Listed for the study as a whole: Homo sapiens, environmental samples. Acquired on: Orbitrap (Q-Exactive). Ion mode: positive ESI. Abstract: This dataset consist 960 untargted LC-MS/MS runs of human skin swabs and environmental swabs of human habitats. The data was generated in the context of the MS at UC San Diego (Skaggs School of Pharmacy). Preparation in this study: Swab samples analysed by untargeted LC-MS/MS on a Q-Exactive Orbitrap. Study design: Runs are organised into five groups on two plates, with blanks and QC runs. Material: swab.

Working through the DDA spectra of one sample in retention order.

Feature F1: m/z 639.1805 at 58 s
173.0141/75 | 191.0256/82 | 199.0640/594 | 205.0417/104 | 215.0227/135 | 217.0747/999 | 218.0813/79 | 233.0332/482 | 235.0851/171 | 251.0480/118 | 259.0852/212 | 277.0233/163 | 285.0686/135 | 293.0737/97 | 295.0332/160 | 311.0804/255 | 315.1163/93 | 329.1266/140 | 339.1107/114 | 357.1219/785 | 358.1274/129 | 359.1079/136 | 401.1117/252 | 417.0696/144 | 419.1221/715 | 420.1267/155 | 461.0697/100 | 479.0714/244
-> No confident match or formula.

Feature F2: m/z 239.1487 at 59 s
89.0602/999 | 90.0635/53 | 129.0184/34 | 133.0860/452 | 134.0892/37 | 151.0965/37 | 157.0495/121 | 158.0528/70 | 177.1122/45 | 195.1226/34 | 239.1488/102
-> Composition C10H23O6+; not identified further. Class: Organooxygen compounds. Possibly formed in the source.
Peak assignments: 89.0602 C4H9O2+ | 177.1122 C8H17O4+ | 239.1488 C10H23O6+ (precursor)

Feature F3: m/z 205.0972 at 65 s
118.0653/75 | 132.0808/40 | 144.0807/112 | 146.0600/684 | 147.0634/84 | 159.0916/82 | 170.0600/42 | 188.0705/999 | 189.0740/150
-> Neutral formula C11H12N2O2 ([M+H]+); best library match Tryptophan, SMILES NC(Cc1c[nH]c2ccccc12)C(=O)O. Could also be O=C(O)CNCc1c[nH]c2ccccc12. (Indoles and derivatives).
Peak assignments: 118.0653 C8H8N+ | 132.0808 C9H10N+ | 144.0807 C10H10N+ | 146.0600 C9H8NO+ | 159.0916 C10H11N2+ | 170.0600 C11H8NO+ | 188.0705 C11H10NO2+

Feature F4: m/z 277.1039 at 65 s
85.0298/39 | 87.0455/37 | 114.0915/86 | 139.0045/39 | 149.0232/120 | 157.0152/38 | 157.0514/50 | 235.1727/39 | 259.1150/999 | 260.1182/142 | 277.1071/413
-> Unknown.

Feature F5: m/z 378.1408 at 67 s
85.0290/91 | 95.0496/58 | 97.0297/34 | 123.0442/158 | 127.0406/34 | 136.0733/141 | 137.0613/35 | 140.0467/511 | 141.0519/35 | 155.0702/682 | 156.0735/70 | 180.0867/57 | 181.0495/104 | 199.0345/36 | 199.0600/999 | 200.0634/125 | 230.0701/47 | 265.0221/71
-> Glucosyringic acid, COc1cc(C(=O)O)cc(OC)c1OC1OC(CO)C(O)C(O)C1O or a close isomer (C15H20O10, [M+NH4]+). Class: Tannins.
Peak assignments: 85.0290 C4H5O2+ | 95.0496 C6H7O+ | 123.0442 C7H7O2+ | 140.0467 C7H8O3+• | 155.0702 C8H11O3+ | 180.0867 C6H14NO5+ | 181.0495 C9H9O4+ | 199.0600 C9H11O5+
Candidates for C15H20O10 [M+NH4]+, with the chance of each: Glucosyringic acid, COc1cc(C(=O)O)cc(OC)c1OC1OC(CO)C(O)C(O)C1O 40% | Benzoic acid + 1O, 2MeO, O-Hex, COc1cc(C(=O)OC2OC(CO)C(O)C(O)C2O)cc(OC)c1O 12% | other 48%

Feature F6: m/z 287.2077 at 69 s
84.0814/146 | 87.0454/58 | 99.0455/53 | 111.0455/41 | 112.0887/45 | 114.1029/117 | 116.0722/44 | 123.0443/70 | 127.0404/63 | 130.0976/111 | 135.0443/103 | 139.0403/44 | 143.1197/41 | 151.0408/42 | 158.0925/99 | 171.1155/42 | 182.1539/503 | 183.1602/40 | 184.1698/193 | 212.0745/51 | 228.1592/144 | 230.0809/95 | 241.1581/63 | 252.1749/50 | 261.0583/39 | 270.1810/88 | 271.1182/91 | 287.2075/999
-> Tentative composition C13H27N4O3+.
Peak assignments: 84.0814 C5H10N+ | 114.1029 C5H12N3+ | 123.0443 C7H7O2+ | 130.0976 C5H12N3O+ | 135.0443 C8H7O2+ | 158.0925 C6H12N3O2+ | 182.1539 C11H20NO+ | 183.1602 C9H19N4+ | 184.1698 C11H22NO+ | 228.1592 C12H22NO3+ | 270.1810 C13H24N3O3+ | 287.2075 C13H27N4O3+ (precursor)

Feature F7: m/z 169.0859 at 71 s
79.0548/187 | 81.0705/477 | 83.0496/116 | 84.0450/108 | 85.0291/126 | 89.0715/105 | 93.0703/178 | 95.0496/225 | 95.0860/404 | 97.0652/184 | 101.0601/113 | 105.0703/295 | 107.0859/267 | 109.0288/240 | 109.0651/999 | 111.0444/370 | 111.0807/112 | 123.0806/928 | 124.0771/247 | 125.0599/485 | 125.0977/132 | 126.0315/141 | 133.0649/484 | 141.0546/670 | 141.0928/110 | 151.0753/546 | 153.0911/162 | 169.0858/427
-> Composition C9H13O3+; not identified further.
Peak assignments: 79.0548 C6H7+ | 81.0705 C6H9+ | 83.0496 C5H7O+ | 85.0291 C4H5O2+ | 93.0703 C7H9+ | 95.0496 C6H7O+ | 95.0860 C7H11+ | 97.0652 C6H9O+ | 101.0601 C5H9O2+ | 105.0703 C8H9+ | 107.0859 C8H11+ | 109.0288 C6H5O2+ | 109.0651 C7H9O+ | 111.0444 C6H7O2+ | 111.0807 C7H11O+ | 123.0806 C8H11O+ | 125.0599 C7H9O2+ | 126.0315 C6H6O3+• | 133.0649 C9H9O+ | 141.0546 C7H9O3+ | 151.0753 C9H11O2+ | 169.0858 C9H13O3+ (precursor)

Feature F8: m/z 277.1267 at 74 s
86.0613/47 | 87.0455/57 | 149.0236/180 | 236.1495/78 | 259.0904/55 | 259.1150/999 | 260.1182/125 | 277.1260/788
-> Not annotated.

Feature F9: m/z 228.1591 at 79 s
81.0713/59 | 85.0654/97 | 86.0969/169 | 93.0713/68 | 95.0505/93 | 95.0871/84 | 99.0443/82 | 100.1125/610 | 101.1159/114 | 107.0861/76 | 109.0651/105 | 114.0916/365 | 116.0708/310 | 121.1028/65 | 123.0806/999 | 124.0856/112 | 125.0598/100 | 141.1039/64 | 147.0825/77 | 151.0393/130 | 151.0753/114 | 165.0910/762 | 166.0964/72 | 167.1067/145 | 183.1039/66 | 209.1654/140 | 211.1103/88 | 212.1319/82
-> Composition C12H22NO3+; not identified further.
Peak assignments: 85.0654 C5H9O+ | 99.0443 C5H7O2+ | 107.0861 C8H11+ | 109.0651 C7H9O+ | 123.0806 C8H11O+ | 125.0598 C7H9O2+ | 151.0753 C9H11O2+ | 165.0910 C10H13O2+ | 167.1067 C10H15O2+

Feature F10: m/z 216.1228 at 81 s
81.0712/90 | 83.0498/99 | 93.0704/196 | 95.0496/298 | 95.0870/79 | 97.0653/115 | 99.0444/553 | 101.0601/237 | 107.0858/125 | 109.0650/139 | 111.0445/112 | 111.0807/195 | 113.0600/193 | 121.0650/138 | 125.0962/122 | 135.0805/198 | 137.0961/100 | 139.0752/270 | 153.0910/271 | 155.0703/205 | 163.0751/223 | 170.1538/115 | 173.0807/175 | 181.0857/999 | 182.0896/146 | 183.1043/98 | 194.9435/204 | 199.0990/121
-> Composition C10H18NO4+; not identified further.
Peak assignments: 83.0498 C5H7O+ | 93.0704 C7H9+ | 95.0496 C6H7O+ | 97.0653 C6H9O+ | 99.0444 C5H7O2+ | 101.0601 C5H9O2+ | 107.0858 C8H11+ | 109.0650 C7H9O+ | 111.0445 C6H7O2+ | 111.0807 C7H11O+ | 113.0600 C6H9O2+ | 121.0650 C8H9O+ | 125.0962 C8H13O+ | 135.0805 C9H11O+ | 137.0961 C9H13O+ | 139.0752 C8H11O2+ | 153.0910 C9H13O2+ | 155.0703 C8H11O3+ | 163.0751 C10H11O2+ | 173.0807 C8H13O4+ | 181.0857 C10H13O3+

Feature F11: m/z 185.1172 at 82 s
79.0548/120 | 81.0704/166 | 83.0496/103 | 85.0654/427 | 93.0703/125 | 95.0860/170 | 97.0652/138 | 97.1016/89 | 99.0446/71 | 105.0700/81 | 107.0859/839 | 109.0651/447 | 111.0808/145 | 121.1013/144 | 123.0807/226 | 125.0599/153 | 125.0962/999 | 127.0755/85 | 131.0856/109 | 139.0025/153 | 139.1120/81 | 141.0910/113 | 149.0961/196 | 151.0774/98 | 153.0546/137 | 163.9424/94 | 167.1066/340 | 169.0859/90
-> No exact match. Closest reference: 6-[(2Z)-pent-2-en-1-yl]oxan-2-one, CCC=CCC1CCCC(=O)O1 ([M+H]+ 169.1223), shifted by +15.9949 (+O). So [M+H]+ of C10H16O3. The link is tentative.
Peak assignments: 79.0548 C6H7+ | 81.0704 C6H9+ | 83.0496 C5H7O+ | 85.0654 C5H9O+ | 93.0703 C7H9+ | 95.0860 C7H11+ | 97.0652 C6H9O+ | 97.1016 C7H13+ | 99.0446 C5H7O2+ | 105.0700 C8H9+ | 107.0859 C8H11+ | 109.0651 C7H9O+ | 111.0808 C7H11O+ | 123.0807 C8H11O+ | 125.0599 C7H9O2+ | 125.0962 C8H13O+ | 127.0755 C7H11O2+ | 139.1120 C9H15O+ | 141.0910 C8H13O2+ | 149.0961 C10H13O+ | 167.1066 C10H15O2+

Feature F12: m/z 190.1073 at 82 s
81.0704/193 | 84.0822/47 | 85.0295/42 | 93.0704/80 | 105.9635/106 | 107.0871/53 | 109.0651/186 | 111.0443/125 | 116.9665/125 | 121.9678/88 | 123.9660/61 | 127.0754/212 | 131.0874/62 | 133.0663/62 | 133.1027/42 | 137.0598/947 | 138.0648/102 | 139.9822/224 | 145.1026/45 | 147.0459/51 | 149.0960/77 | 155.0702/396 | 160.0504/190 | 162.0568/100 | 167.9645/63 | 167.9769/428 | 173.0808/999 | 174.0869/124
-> C8H16NO4+; most likely C8H12O4 as [M+NH4]+. No structure assigned.
Peak assignments: 81.0704 C6H9+ | 85.0295 C4H5O2+ | 93.0704 C7H9+ | 109.0651 C7H9O+ | 111.0443 C6H7O2+ | 127.0754 C7H11O2+ | 137.0598 C8H9O2+ | 155.0702 C8H11O3+ | 173.0808 C8H13O4+

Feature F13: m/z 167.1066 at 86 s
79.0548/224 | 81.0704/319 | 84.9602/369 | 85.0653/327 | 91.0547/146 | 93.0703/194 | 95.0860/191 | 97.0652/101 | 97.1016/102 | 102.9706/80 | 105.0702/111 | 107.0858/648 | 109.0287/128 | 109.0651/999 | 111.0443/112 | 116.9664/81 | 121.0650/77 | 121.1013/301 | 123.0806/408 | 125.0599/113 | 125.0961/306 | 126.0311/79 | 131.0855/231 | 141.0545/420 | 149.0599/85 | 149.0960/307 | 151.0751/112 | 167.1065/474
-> Composition C10H15O2+; not identified further.
Peak assignments: 79.0548 C6H7+ | 81.0704 C6H9+ | 85.0653 C5H9O+ | 91.0547 C7H7+ | 93.0703 C7H9+ | 95.0860 C7H11+ | 97.0652 C6H9O+ | 97.1016 C7H13+ | 105.0702 C8H9+ | 107.0858 C8H11+ | 109.0287 C6H5O2+ | 109.0651 C7H9O+ | 111.0443 C6H7O2+ | 121.0650 C8H9O+ | 121.1013 C9H13+ | 123.0806 C8H11O+ | 125.0599 C7H9O2+ | 125.0961 C8H13O+ | 131.0855 C10H11+ | 149.0960 C10H13O+ | 151.0751 C9H11O2+ | 167.1065 C10H15O2+ (precursor)

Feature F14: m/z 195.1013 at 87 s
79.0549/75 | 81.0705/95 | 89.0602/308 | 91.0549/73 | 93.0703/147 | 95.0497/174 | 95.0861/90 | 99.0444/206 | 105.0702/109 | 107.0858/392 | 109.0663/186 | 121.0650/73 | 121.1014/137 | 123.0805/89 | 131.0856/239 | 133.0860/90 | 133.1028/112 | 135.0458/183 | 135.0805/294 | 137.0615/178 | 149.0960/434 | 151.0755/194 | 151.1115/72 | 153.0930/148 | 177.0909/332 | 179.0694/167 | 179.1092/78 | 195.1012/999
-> Composition C11H15O3+; not identified further.
Peak assignments: 79.0549 C6H7+ | 81.0705 C6H9+ | 91.0549 C7H7+ | 93.0703 C7H9+ | 95.0497 C6H7O+ | 95.0861 C7H11+ | 99.0444 C5H7O2+ | 105.0702 C8H9+ | 107.0858 C8H11+ | 121.0650 C8H9O+ | 121.1014 C9H13+ | 123.0805 C8H11O+ | 131.0856 C10H11+ | 135.0805 C9H11O+ | 149.0960 C10H13O+ | 151.0755 C9H11O2+ | 151.1115 C10H15O+ | 177.0909 C11H13O2+ | 195.1012 C11H15O3+ (precursor)

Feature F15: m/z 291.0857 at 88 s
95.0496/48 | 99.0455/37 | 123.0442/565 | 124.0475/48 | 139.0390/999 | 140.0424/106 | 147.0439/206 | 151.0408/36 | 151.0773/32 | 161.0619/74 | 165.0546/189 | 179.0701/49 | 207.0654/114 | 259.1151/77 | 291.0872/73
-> [M+H]+, C15H14O6, Oc1cc(O)c2c(c1)OC(c1ccc(O)c(O)c1)C(O)C2, epicatechin [level 2] Alternative with the same formula: 3`,4,4`,5,7-Pentahydroxyflavan (Oc1cc(O)c2c(c1)OC(c1ccc(O)c(O)c1)CC2O).
Peak assignments: 95.0496 C6H7O+ | 123.0442 C7H7O2+ | 139.0390 C7H7O3+ | 147.0439 C9H7O2+ | 165.0546 C9H9O3+ | 179.0701 C10H11O3+ | 207.0654 C11H11O4+ | 291.0872 C15H15O6+ (precursor)

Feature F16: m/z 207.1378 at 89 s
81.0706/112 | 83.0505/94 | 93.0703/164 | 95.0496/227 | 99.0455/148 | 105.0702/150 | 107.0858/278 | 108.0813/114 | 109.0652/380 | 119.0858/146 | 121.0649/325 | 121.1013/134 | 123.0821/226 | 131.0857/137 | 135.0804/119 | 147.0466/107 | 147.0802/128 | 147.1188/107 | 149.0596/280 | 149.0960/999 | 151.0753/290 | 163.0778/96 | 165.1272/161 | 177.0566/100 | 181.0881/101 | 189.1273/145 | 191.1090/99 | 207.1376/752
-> Composition C13H19O2+; not identified further.
Peak assignments: 81.0706 C6H9+ | 93.0703 C7H9+ | 95.0496 C6H7O+ | 105.0702 C8H9+ | 107.0858 C8H11+ | 109.0652 C7H9O+ | 119.0858 C9H11+ | 121.0649 C8H9O+ | 121.1013 C9H13+ | 131.0857 C10H11+ | 135.0804 C9H11O+ | 147.0802 C10H11O+ | 149.0596 C9H9O2+ | 149.0960 C10H13O+ | 151.0753 C9H11O2+ | 165.1272 C11H17O+ | 189.1273 C13H17O+ | 207.1376 C13H19O2+ (precursor)

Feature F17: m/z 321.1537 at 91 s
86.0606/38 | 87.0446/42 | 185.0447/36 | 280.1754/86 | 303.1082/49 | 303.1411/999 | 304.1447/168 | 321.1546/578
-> Not annotated.

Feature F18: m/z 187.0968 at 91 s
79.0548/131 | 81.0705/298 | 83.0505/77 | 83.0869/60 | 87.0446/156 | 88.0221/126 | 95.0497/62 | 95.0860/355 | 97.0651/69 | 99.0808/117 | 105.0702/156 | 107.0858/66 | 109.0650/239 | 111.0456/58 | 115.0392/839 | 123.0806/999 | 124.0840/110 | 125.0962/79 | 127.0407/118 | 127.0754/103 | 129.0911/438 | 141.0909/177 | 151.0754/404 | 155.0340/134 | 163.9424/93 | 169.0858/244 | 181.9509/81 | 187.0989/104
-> Composition C9H15O4+; not identified further.
Peak assignments: 79.0548 C6H7+ | 81.0705 C6H9+ | 87.0446 C4H7O2+ | 95.0497 C6H7O+ | 95.0860 C7H11+ | 97.0651 C6H9O+ | 99.0808 C6H11O+ | 105.0702 C8H9+ | 107.0858 C8H11+ | 109.0650 C7H9O+ | 115.0392 C5H7O3+ | 123.0806 C8H11O+ | 125.0962 C8H13O+ | 127.0754 C7H11O2+ | 129.0911 C7H13O2+ | 141.0909 C8H13O2+ | 151.0754 C9H11O2+ | 169.0858 C9H13O3+

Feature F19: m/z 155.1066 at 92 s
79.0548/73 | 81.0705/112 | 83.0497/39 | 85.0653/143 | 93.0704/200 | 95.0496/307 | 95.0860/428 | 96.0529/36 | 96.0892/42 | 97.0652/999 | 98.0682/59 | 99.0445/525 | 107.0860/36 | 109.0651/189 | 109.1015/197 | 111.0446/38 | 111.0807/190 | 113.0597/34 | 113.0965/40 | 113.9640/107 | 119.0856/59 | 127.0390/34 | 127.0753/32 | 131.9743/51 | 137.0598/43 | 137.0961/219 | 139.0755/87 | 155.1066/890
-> Composition C9H15O2+; not identified further.
Peak assignments: 79.0548 C6H7+ | 81.0705 C6H9+ | 85.0653 C5H9O+ | 93.0704 C7H9+ | 95.0496 C6H7O+ | 95.0860 C7H11+ | 97.0652 C6H9O+ | 99.0445 C5H7O2+ | 109.0651 C7H9O+ | 109.1015 C8H13+ | 111.0807 C7H11O+ | 119.0856 C9H11+ | 137.0961 C9H13O+ | 139.0755 C8H11O2+ | 155.1066 C9H15O2+ (precursor)

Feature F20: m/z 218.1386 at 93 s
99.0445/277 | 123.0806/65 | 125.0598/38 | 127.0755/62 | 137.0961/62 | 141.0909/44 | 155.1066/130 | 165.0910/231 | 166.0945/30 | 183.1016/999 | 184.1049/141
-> C10H20NO4+; most likely C10H16O4 as [M+NH4]+. No structure assigned.
Peak assignments: 99.0445 C5H7O2+ | 123.0806 C8H11O+ | 127.0755 C7H11O2+ | 137.0961 C9H13O+ | 141.0909 C8H13O2+ | 155.1066 C9H15O2+ | 165.0910 C10H13O2+ | 183.1016 C10H15O3+
Candidates for C10H16O4 [M+NH4]+, with the chance of each: 6,9-dioxo-decanoic acid, CC(=O)CCC(=O)CCCCC(=O)O 18% | other 82%

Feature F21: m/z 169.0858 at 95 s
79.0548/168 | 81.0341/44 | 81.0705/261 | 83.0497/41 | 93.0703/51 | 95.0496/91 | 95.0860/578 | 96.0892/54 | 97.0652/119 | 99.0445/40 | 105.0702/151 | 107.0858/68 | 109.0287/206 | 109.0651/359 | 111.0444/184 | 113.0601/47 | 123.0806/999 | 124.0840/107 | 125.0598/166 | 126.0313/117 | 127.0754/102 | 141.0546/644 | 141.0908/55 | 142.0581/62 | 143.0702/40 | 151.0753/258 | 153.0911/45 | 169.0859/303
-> Composition C9H13O3+; not identified further. Possibly an in-source product of F18.
Peak assignments: 79.0548 C6H7+ | 81.0341 C5H5O+ | 81.0705 C6H9+ | 83.0497 C5H7O+ | 93.0703 C7H9+ | 95.0496 C6H7O+ | 95.0860 C7H11+ | 97.0652 C6H9O+ | 105.0702 C8H9+ | 107.0858 C8H11+ | 109.0287 C6H5O2+ | 109.0651 C7H9O+ | 111.0444 C6H7O2+ | 113.0601 C6H9O2+ | 123.0806 C8H11O+ | 125.0598 C7H9O2+ | 126.0313 C6H6O3+• | 127.0754 C7H11O2+ | 141.0546 C7H9O3+ | 141.0908 C8H13O2+ | 143.0702 C7H11O3+ | 151.0753 C9H11O2+ | 169.0859 C9H13O3+ (precursor)

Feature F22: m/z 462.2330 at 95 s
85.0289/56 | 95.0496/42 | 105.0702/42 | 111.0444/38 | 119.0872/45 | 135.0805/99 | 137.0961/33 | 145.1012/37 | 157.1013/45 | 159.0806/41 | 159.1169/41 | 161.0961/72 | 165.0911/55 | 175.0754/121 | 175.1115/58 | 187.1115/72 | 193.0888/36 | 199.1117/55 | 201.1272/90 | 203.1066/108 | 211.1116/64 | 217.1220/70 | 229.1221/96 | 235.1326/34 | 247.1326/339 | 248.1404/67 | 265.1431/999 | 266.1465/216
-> C21H36NO10+; most likely C21H32O10 as [M+NH4]+. No structure assigned. Class: Prenol lipids.
Peak assignments: 85.0289 C4H5O2+ | 95.0496 C6H7O+ | 105.0702 C8H9+ | 135.0805 C9H11O+ | 157.1013 C12H13+ | 159.0806 C11H11O+ | 159.1169 C12H15+ | 161.0961 C11H13O+ | 165.0911 C10H13O2+ | 175.0754 C11H11O2+ | 175.1115 C12H15O+ | 187.1115 C13H15O+ | 199.1117 C14H15O+ | 201.1272 C14H17O+ | 203.1066 C13H15O2+ | 211.1116 C15H15O+ | 217.1220 C14H17O2+ | 229.1221 C15H17O2+ | 247.1326 C15H19O3+ | 265.1431 C15H21O4+
Candidates for C21H32O10 [M+NH4]+, with the chance of each: dihydrophaseic acid 4-O-glucoside, CC(C=CC1(O)C2(C)COC1(C)CC(OC1OC(CO)C(O)C(O)C1O)C2)=CC(=O)O 28% | CC1C2(OC3OC(CO)C(O)C(O)C3O)CC34CC(=O)OC3(CC(O)C4C)C1(C)CO2 5% | other 67%
